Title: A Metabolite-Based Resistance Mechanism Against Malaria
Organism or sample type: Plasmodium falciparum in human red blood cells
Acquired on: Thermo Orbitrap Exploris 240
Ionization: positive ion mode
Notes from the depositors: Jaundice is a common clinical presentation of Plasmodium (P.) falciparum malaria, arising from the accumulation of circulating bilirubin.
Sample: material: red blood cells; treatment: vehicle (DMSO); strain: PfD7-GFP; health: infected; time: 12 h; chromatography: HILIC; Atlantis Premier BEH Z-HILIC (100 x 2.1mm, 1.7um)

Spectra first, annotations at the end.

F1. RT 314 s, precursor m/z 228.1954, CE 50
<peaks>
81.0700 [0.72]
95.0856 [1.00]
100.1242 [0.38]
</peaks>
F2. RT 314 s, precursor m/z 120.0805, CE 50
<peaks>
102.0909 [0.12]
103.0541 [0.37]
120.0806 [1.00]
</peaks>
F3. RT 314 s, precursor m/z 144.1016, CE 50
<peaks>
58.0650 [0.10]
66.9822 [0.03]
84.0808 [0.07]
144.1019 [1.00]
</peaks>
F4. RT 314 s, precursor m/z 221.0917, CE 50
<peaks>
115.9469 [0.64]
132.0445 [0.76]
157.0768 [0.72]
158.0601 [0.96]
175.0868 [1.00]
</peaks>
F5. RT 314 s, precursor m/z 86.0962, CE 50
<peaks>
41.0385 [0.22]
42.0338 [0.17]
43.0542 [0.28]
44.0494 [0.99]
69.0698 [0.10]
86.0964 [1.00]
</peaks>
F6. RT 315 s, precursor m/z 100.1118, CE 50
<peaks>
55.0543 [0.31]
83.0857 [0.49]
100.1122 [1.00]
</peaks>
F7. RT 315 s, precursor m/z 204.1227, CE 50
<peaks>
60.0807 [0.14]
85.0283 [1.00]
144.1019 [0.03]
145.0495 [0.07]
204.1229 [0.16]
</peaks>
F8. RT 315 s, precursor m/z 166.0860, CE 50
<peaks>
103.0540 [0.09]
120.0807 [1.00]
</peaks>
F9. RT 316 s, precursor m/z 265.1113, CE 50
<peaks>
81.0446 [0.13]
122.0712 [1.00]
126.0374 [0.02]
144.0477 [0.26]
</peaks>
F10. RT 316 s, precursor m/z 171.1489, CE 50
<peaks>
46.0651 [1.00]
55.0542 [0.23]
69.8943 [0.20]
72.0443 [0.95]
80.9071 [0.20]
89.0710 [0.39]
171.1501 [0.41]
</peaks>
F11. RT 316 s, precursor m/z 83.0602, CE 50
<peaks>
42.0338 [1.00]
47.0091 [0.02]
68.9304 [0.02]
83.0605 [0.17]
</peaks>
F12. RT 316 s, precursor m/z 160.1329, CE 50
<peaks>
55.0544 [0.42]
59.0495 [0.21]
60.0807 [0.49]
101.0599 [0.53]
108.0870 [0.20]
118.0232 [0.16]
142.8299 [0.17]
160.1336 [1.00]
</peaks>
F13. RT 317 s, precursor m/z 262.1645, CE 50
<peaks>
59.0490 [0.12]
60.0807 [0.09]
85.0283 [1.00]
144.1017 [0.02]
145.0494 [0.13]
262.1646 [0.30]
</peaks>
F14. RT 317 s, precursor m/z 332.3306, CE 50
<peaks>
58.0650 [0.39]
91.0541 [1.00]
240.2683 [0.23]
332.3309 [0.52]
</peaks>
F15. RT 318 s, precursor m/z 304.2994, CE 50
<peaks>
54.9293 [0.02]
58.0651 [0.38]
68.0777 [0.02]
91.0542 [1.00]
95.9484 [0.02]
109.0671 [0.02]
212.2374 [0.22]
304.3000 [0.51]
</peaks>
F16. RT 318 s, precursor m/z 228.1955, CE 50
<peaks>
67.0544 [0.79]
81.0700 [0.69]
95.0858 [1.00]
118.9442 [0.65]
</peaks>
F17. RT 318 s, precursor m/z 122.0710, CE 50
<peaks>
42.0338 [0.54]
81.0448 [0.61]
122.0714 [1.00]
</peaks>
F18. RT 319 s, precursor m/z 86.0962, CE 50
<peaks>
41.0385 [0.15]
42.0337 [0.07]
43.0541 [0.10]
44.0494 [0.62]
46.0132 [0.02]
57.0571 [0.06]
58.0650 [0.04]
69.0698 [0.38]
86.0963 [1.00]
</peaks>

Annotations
F1 (228.1954): Composition C13H26NO2+; not identified further.
Annotated peaks: 95.0856: C7H11+; 81.0700: C6H9+
F2 (120.0805): Composition C8H10N+; not identified further. May be an in-source fragment.
Annotated peaks: 120.0806: C8H10N+ precursor; 103.0541: C8H7+ (NH3 lost)
F3 (144.1016): Composition C7H14NO2+; not identified further.
Annotated peaks: 144.1019: C7H14NO2+ precursor; 84.0808: C5H10N+ (C2H4O2 lost); 58.0650: C3H8N+ (C4H6O2 lost)
F4 (221.0917): Likely formula C11H12N2O3 ([M+H]+, ion C11H13N2O3+).
Chance of each structure for C11H12N2O3 [M+H]+: Oxindolylalanine, NC(CC1C(=O)Nc2ccccc21)C(=O)O, p=37%; 2-hydroxy-tryptophan, NC(Cc1c(O)[nH]c2ccccc12)C(=O)O, p=16%; O=C1NCC(O)C2c3cc(O)ccc3NC12 (in silico), p=4%; other, p=43%
Annotated peaks: 175.0868: C10H11N2O+ (CH2O2 lost); 158.0601: C10H8NO+ (CH5NO2 lost); 157.0768: C10H9N2+ (CH2O2 + H2O lost); 132.0445: C8H6NO+ (C3H7NO2 lost)
F5 (86.0962): Composition C5H12N+; not identified further. May be an in-source fragment.
Annotated peaks: 86.0964: C5H12N+ precursor; 69.0698: C5H9+ (NH3 lost); 44.0494: C2H6N+ (C3H6 lost); 43.0542: C3H7+ (C2H5N lost); 42.0338: C2H4N+ (C3H8 lost); 41.0385: C3H5+ (C2H7N lost)
F6 (100.1118): Composition C6H14N+; not identified further.
Annotated peaks: 100.1122: C6H14N+ precursor; 83.0857: C6H11+ (NH3 lost); 55.0543: C4H7+ (C2H7N lost)
F7 (204.1227): Composition C9H18NO4+; not identified further. Class: Carboxylic acids and derivatives.
Annotated peaks: 204.1229: C9H18NO4+ precursor; 145.0495: C6H9O4+ (C3H9N lost); 85.0283: C4H5O2+; 60.0807: C3H10N+
F8 (166.0860): Putatively Phenylalanine (C9H11NO2, [M+H]+): NC(Cc1ccccc1)C(=O)O. (Organic acids and derivatives / Carboxylic acids and derivatives).
Annotated peaks: 120.0807: C8H10N+ (CH2O2 lost); 103.0540: C8H7+ (CH5NO2 lost)
F9 (265.1113): Putatively Thiamine (C12H17N4OS, [M]+): Cc1ncc(C[n+]2csc(CCO)c2C)c(=N)[nH]1. Class: Organoheterocyclic compounds / Diazines.
Annotated peaks: 144.0477: C6H10NOS+; 126.0374: C6H8NS+; 122.0712: C6H8N3+; 81.0446: C4H5N2+
F10 (171.1489): [M+H]+ of C9H18N2O: 3-Cyclohexyl-1,1-dimethylurea, CN(C)C(=O)NC1CCCCC1. Class: Organic carbonic acids and derivatives.
Chance of each structure for C9H18N2O [M+H]+: 3-Cyclohexyl-1,1-dimethylurea, CN(C)C(=O)NC1CCCCC1, p=90%; other, p=10%
Annotated peaks: 171.1501: C9H19N2O+ precursor; 89.0710: C3H9N2O+ (C6H10 lost); 72.0443: C3H6NO+ (C6H13N lost); 55.0542: C4H7+; 46.0651: C2H8N+
F11 (83.0602): Composition C4H7N2+; not identified further.
Annotated peaks: 83.0605: C4H7N2+ precursor; 42.0338: C2H4N+ (C2H3N lost)
F12 (160.1329): Composition C8H18NO2+; not identified further.
Annotated peaks: 160.1336: C8H18NO2+ precursor; 101.0599: C5H9O2+ (C3H9N lost); 60.0807: C3H10N+; 59.0495: C3H7O+; 55.0544: C4H7+
F13 (262.1645): acylcarnitine; CAR 5:0;O; C12H23NO5; [M+H]+.
Annotated peaks: 262.1646: C12H24NO5+ precursor; 145.0494: C6H9O4+; 85.0283: C4H5O2+; 60.0807: C3H10N+; 59.0490: C3H7O+
F14 (332.3306): [M]+ of C23H42N: Benzyl-dimethyl-tetradecylammonium, CCCCCCCCCCCCCC[N+](C)(C)Cc1ccccc1, or an isomer much like it. Class: Benzene and substituted derivatives.
Chance of each structure for C23H42N [M]+: Benzyl-dimethyl-tetradecylammonium, CCCCCCCCCCCCCC[N+](C)(C)Cc1ccccc1, p=97%; other, p=3%
Annotated peaks: 332.3309: C23H42N+ precursor; 240.2683: C16H34N+ (C7H8 lost); 91.0541: C7H7+; 58.0650: C3H8N+
F15 (304.2994): Composition C21H38N+; not identified further. Class: Benzene and substituted derivatives.
Annotated peaks: 304.3000: C21H38N+ precursor; 212.2374: C14H30N+ (C7H8 lost); 91.0542: C7H7+; 58.0651: C3H8N+
F16 (228.1955): Composition C13H26NO2+; not identified further.
Annotated peaks: 95.0858: C7H11+; 81.0700: C6H9+; 67.0544: C5H7+
F17 (122.0710): Composition C6H8N3+; not identified further.
Annotated peaks: 122.0714: C6H8N3+ precursor; 81.0448: C4H5N2+ (C2H3N lost); 42.0338: C2H4N+ (C4H4N2 lost)
F18 (86.0962): Composition C5H12N+; not identified further. May be an in-source fragment.
Annotated peaks: 86.0963: C5H12N+ precursor; 69.0698: C5H9+ (NH3 lost); 58.0650: C3H8N+ (C2H4 lost); 44.0494: C2H6N+ (C3H6 lost); 43.0541: C3H7+ (C2H5N lost); 42.0337: C2H4N+ (C3H8 lost); 41.0385: C3H5+ (C2H7N lost)
